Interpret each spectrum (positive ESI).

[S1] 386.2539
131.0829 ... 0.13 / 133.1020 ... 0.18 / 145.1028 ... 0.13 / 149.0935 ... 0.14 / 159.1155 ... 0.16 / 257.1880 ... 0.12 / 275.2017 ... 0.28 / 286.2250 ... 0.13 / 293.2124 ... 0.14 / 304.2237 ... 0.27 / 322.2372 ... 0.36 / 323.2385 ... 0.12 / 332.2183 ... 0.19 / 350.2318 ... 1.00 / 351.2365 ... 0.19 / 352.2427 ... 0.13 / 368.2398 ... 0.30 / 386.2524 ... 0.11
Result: Assigned ions: 368.2398 C20H34NO5+, 350.2318 C20H32NO4+, 322.2372 C19H32NO3+, 275.2017 C18H27O2+, 159.1155 C12H15+, 133.1020 C10H13+. C20H36NO6+; most likely C20H35NO6 as [M+H]+. No structure assigned. Estimated probability 0.94. RT = 6.5 min

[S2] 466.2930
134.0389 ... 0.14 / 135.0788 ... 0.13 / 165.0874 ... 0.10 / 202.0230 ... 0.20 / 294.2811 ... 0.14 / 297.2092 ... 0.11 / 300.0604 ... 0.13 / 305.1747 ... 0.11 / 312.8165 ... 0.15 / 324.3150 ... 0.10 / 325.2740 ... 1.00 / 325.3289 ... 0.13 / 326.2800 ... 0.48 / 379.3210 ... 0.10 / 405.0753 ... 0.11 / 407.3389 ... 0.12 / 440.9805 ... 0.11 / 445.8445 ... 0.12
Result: Assigned ions: 325.2740 C20H37O3+, 294.2811 C19H36NO+, 135.0788 C9H11O+. LPE 17:1, C22H44NO7P, [M+H]+; lysophosphatidylethanolamine by its class-specific fragments. The chain is known only by its carbons and double bonds. RT = 8.8 min

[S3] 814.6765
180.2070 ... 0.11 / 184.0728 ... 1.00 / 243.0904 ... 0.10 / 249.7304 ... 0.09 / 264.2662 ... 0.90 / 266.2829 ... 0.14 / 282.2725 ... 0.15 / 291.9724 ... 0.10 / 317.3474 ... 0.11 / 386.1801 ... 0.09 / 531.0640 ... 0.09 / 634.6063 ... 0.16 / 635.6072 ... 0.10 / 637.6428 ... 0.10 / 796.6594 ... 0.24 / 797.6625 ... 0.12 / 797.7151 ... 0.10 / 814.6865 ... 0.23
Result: Main product ions: 796.6594 C47H91NO6P+, 266.2829 C18H36N+, 264.2662 C18H34N+, 184.0728 C5H15NO4P+. Level 4: C47H93NO7P+. RT = 10.5 min

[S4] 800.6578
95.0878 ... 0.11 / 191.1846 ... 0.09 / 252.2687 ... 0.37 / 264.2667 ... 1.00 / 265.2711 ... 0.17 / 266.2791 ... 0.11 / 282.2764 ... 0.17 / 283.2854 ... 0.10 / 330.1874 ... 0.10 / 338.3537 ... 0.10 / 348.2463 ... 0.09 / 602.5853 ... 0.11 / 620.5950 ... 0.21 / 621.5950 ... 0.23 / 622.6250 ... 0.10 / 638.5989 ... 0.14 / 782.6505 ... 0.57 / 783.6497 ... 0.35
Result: Fragment formulas: 782.6505 C46H88NO8+, 264.2667 C18H34N+. C46H90NO9+; most likely C46H89NO9 as [M+H]+. No structure assigned. Estimated probability 0.92. RT = 10.8 min

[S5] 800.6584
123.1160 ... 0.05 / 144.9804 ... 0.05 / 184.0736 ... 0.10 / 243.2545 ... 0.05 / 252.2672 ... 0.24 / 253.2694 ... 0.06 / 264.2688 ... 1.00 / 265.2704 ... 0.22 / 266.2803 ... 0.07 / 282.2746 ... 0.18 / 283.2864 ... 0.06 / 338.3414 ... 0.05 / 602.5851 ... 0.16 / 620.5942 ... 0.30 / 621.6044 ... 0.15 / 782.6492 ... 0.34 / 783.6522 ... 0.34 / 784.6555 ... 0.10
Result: Assigned ions: 782.6492 C46H88NO8+, 620.5942 C40H78NO3+, 264.2688 C18H34N+. C46H90NO9+; most likely C46H89NO9 as [M+H]+. No structure assigned. Estimated probability 0.96. RT = 11.3 min

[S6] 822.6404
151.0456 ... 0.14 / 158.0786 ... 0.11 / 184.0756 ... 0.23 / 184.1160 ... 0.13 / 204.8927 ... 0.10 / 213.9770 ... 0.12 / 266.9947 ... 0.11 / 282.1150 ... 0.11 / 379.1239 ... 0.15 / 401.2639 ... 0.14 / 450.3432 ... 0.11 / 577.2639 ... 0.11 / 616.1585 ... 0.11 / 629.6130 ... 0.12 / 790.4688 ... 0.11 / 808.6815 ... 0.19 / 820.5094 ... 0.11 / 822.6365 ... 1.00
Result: Lipid: PC O-40:5 (C48H88NO7P, [M+H]+). RT = 12.2 min

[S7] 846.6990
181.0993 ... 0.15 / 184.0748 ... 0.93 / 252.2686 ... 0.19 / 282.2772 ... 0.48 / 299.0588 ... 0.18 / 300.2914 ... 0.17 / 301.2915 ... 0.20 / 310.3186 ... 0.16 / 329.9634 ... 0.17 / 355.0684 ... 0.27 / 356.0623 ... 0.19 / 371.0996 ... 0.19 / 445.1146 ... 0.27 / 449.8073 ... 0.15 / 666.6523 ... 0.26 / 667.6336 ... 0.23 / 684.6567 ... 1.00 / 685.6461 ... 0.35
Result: Assigned ions: 666.6523 C46H84NO+, 301.2915 C22H37+, 300.2914 C18H38NO2+, 282.2772 C18H36NO+, 252.2686 C17H34N+. Fragments are those of a phosphatidylcholine. Mass fits PC 40:0, C48H96NO8P, as [M+H]+. RT = 12.6 min

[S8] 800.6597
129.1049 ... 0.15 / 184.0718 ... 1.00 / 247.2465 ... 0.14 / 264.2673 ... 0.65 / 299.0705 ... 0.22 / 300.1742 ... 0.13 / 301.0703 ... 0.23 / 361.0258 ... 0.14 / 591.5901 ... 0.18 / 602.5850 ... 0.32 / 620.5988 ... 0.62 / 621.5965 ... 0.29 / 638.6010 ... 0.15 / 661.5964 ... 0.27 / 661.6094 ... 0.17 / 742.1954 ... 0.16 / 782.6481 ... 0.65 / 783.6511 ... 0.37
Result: [M+H]+ of PC O-38:2, C46H90NO7P (rule-based lipid annotation). RT = 13.0 min

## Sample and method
Source given for the study: mixed oral bacterial isolates
MS platform: maXis
Preparation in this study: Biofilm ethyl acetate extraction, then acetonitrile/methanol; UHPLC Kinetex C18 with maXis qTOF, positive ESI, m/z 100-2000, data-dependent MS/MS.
Medium: SHI medium with sucrose
Material: biofilm extract
Dataset: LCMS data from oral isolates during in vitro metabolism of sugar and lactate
